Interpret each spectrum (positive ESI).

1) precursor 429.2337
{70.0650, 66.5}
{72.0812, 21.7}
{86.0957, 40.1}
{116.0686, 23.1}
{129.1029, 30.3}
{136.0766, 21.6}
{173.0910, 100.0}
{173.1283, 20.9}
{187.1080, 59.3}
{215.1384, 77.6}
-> Assigned ions: 215.1384 C10H19N2O3+, 173.0910 C7H13N2O3+. C19H33N4O7+; most likely C19H32N4O7 as [M+H]+. No structure assigned. (p = 0.94). It comes off at 194 s.
Structure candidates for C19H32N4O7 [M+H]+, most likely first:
  CC(C)C(N)C(=O)NC(CC(=O)O)C(=O)N1CCCC1C(=O)NC(C(=O)O)C(C)C (in silico) 17%
  CC(C)C(NC(=O)C1CCCN1C(=O)C(NC(=O)C(N)CC(=O)O)C(C)C)C(=O)O (in silico) 3%
  not listed 80%

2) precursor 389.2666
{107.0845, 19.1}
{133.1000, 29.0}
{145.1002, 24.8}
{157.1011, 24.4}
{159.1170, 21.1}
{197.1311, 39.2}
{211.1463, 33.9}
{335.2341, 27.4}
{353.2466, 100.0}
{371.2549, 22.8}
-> Assigned ions: 353.2466 C24H33O2+, 335.2341 C24H31O+, 211.1463 C16H19+, 197.1311 C15H17+, 145.1002 C11H13+, 133.1000 C10H13+. Ion formula C24H37O4+; adduct and structure open. (p = 1.00). It comes off at 293 s.

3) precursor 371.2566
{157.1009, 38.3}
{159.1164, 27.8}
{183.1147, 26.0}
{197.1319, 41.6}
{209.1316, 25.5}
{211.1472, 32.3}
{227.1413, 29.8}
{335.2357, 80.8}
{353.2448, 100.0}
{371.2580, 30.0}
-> Assigned ions: 353.2448 C24H33O2+, 335.2357 C24H31O+, 197.1319 C15H17+. Ion formula C24H35O3+; adduct and structure open. May be an in-source fragment. (p = 1.00). It comes off at 319 s.

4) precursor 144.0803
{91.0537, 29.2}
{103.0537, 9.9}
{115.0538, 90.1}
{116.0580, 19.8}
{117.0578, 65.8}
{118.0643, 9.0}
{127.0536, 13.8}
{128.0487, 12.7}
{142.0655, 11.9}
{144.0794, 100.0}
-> Peaks explained: 128.0487 C9H6N+, 127.0536 C10H7+, 115.0538 C9H7+, 91.0537 C7H7+. Ion formula C10H10N+; adduct and structure open. (p = 1.00). It comes off at 178 s.

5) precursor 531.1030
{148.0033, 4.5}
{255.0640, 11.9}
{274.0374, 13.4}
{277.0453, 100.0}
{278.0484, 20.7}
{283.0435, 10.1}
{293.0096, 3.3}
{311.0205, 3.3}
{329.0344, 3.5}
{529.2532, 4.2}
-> Main product ions: 283.0435 C12H11O8+, 277.0453 C15H10NaO4+, 255.0640 C15H11O4+. Ion formula C30H20NaO8+; adduct and structure open. (p = 0.99). It comes off at 265 s.

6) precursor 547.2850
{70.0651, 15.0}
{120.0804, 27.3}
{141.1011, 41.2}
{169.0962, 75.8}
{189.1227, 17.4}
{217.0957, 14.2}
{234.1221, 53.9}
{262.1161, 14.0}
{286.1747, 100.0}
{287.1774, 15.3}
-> C26H39N6O7+; most likely C26H38N6O7 as [M+H]+. No structure assigned. (p = 0.99). It comes off at 227 s.
Structure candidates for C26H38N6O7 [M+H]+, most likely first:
  CC(NC(=O)C1CCCN1C(=O)C(Cc1ccccc1)NC(=O)C(N)CC(N)=O)C(=O)NC(C(=O)O)C(C)C (in silico) 23%
  not listed 77%

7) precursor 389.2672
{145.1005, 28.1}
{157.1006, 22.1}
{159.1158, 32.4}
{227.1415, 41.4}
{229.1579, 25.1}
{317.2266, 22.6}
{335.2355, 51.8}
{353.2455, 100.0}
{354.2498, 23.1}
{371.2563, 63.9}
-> Assigned ions: 371.2563 C24H35O3+, 353.2455 C24H33O2+, 335.2355 C24H31O+, 227.1415 C16H19O+, 159.1158 C12H15+, 145.1005 C11H13+. Ion formula C24H37O4+; adduct and structure open. (p = 1.00). It comes off at 304 s.

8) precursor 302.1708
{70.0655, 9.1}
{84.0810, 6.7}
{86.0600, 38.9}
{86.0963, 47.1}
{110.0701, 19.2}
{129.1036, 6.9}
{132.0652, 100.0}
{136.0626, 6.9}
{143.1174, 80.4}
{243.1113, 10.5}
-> Assigned ions: 143.1174 C7H15N2O+, 132.0652 C5H10NO3+, 86.0963 C5H12N+. C13H24N3O5+; most likely C13H23N3O5 as [M+H]+. No structure assigned. (p = 0.95). It comes off at 176 s.
Structure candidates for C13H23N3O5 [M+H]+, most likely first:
  CC(C)CC(NC(=O)CN)C(=O)N1CC(O)CC1C(=O)O 13%
  CCC(C)C(NC(=O)CN)C(=O)N1CC(O)CC1C(=O)O (in silico) 6%
  not listed 81%

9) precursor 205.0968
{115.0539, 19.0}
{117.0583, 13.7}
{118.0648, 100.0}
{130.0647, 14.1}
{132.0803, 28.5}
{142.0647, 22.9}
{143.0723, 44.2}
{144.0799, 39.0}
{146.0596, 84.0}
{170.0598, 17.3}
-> Fragment formulas: 146.0596 C9H8NO+, 118.0648 C8H8N+. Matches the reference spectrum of Tryptophan. Formula C11H12N2O2, ion [M+H]+, structure NC(Cc1c[nH]c2ccccc12)C(=O)O. It comes off at 172 s.

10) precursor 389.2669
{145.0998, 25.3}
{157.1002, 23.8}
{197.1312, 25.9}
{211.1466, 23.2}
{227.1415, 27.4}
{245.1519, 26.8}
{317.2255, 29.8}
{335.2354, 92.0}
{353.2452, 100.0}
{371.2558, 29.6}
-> Fragment formulas: 353.2452 C24H33O2+, 335.2354 C24H31O+, 317.2255 C24H29+. Ion formula C24H37O4+; adduct and structure open. Class: Steroids and steroid derivatives. (p = 1.00). It comes off at 317 s.

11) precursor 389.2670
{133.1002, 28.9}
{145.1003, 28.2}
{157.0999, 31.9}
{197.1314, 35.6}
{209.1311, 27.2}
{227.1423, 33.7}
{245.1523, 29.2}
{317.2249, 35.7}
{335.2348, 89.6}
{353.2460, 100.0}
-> Peaks explained: 353.2460 C24H33O2+, 335.2348 C24H31O+, 317.2249 C24H29+. Ion formula C24H37O4+; adduct and structure open. (p = 1.00). It comes off at 319 s.

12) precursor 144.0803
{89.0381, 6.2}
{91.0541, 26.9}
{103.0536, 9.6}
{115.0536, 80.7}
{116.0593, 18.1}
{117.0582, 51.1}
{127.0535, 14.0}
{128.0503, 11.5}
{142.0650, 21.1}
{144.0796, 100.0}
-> Fragment formulas: 127.0535 C10H7+, 115.0536 C9H7+, 103.0536 C8H7+, 91.0541 C7H7+, 89.0381 C7H5+. Ion formula C10H10N+; adduct and structure open. (p = 1.00). It comes off at 179 s.

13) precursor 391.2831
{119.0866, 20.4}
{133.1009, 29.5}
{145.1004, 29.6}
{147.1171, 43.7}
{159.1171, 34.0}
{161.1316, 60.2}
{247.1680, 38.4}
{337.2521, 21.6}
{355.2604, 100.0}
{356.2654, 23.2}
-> Fragments: 355.2604 C24H35O2+, 247.1680 C16H23O2+, 161.1316 C12H17+. C24H39O4+; most likely C24H38O4 as [M+H]+. No structure assigned. (p = 0.78). It comes off at 314 s.
Structure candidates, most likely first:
  CC(CCC(=O)O)C1CCC2C3CC(=O)C4CC(O)CCC4(C)C3CCC12C as [M+H]+ 16%
  3beta,7beta-Dihydroxychol-5-en-24-oic Acid, CC(CCC(=O)O)C1CCC2C3C(O)C=C4CC(O)CCC4(C)C3CCC12C as [M+H]+ 6%
  Muricholic acid, CC(CCC(=O)O)C1CCC2C3C(O)C(O)C4CC(O)CCC4(C)C3CCC12C as [M+H-H2O]+ 4%
  12alpha-hydroxy-3-oxo-5beta-cholan-24-oate, CC(CCC(=O)O)C1CCC2C3CCC4CC(=O)CCC4(C)C3CC(O)C12C as [M+H]+ 4%
  not listed 70%

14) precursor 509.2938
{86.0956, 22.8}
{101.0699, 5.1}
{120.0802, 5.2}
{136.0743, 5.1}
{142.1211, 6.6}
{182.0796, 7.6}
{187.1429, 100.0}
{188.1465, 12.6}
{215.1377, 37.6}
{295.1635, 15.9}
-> Fragments: 215.1377 C10H19N2O3+, 187.1429 C9H19N2O2+. C25H41N4O7+; most likely C25H40N4O7 as [M+H]+. No structure assigned. Class: Polypeptides. (p = 0.99). It comes off at 221 s.
Structure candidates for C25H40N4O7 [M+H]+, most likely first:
  CCC(C)C(NC(=O)C(N)C(C)O)C(=O)NC(CC(C)C)C(=O)NC(Cc1ccc(O)cc1)C(=O)O (in silico) 7%
  CC(C)CC(NC(=O)C(CC(C)C)NC(=O)C(N)C(C)O)C(=O)NC(Cc1ccc(O)cc1)C(=O)O (in silico) 4%
  not listed 89%

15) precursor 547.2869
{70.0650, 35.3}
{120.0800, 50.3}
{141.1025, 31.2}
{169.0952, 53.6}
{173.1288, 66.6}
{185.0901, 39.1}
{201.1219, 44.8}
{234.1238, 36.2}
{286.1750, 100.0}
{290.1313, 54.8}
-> Fragments: 286.1750 C13H24N3O4+, 201.1219 C9H17N2O3+, 185.0901 C8H13N2O3+, 169.0952 C8H13N2O2+, 120.0800 C8H10N+, 70.0650 C4H8N+. C26H39N6O7+; most likely C26H38N6O7 as [M+H]+. No structure assigned. (p = 0.91). It comes off at 233 s.
Structure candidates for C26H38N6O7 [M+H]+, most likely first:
  CC(NC(=O)C1CCCN1C(=O)C(Cc1ccccc1)NC(=O)C(N)CC(N)=O)C(=O)NC(C(=O)O)C(C)C (in silico) 17%
  CC(C)CC(NC(=O)CNC(=O)C1CCCN1C(=O)C(Cc1ccccc1)NC(=O)C(N)CC(N)=O)C(=O)O (in silico) 3%
  not listed 80%

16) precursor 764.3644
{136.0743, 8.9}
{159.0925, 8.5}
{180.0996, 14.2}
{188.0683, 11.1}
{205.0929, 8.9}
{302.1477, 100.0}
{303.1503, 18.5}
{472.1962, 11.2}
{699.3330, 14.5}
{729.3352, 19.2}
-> No annotation. It comes off at 270 s.

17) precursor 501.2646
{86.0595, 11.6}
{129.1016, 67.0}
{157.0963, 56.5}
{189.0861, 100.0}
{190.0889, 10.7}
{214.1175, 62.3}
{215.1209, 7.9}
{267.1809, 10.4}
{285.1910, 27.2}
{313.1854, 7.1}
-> Fragments: 285.1910 C13H25N4O3+, 214.1175 C9H16N3O3+, 189.0861 C7H13N2O4+, 157.0963 C7H13N2O2+, 129.1016 C6H13N2O+, 86.0595 C4H8NO+. C21H37N6O8+; most likely C21H36N6O8 as [M+H]+. No structure assigned. (p = 0.91). It comes off at 188 s.
Structure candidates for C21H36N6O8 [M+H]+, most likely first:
  CC(C)C(NC(=O)CN)C(=O)NCC(=O)NC(C(=O)N1CC(O)CC1C(=O)NCC(=O)O)C(C)C (in silico) 14%
  not listed 86%

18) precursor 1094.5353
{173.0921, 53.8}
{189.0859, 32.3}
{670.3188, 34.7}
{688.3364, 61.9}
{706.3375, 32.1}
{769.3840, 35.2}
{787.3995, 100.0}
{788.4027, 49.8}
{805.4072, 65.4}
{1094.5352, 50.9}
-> Unassigned. It comes off at 232 s.

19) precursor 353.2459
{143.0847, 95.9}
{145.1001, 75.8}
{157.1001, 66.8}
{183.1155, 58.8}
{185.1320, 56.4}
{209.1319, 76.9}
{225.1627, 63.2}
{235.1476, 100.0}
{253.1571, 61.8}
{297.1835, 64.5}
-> Fragment formulas: 235.1476 C18H19+, 143.0847 C11H11+. Ion formula C24H33O2+; adduct and structure open. May be an in-source fragment. (p = 1.00). It comes off at 319 s.

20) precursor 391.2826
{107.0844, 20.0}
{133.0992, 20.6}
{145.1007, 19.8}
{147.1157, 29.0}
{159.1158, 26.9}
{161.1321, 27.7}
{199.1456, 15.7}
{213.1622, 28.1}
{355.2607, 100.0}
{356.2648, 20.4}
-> Main product ions: 355.2607 C24H35O2+, 147.1157 C11H15+. C24H40O5, seen as [M+H-H2O]+. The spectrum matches cholic acid, C12CC(O)CCC1(C)C1CC(O)C3(C)C(C(C)CCC(=O)O)CCC3C1C(O)C2 (MSI level 2). The isomer Cygnocholic acid (CC(CCC(=O)O)C1CC(O)C2C3C(O)CC4CC(O)CCC4(C)C3CCC12C) fits about as well. It comes off at 336 s.

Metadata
Organism or sample type: Acinonyx jubatus
MS platform: maXis
This injection: treatment: diet change to new meat diet; method: C18 positive ESI maXis; health: healthy; material: feces; time: Pre-transition
Title: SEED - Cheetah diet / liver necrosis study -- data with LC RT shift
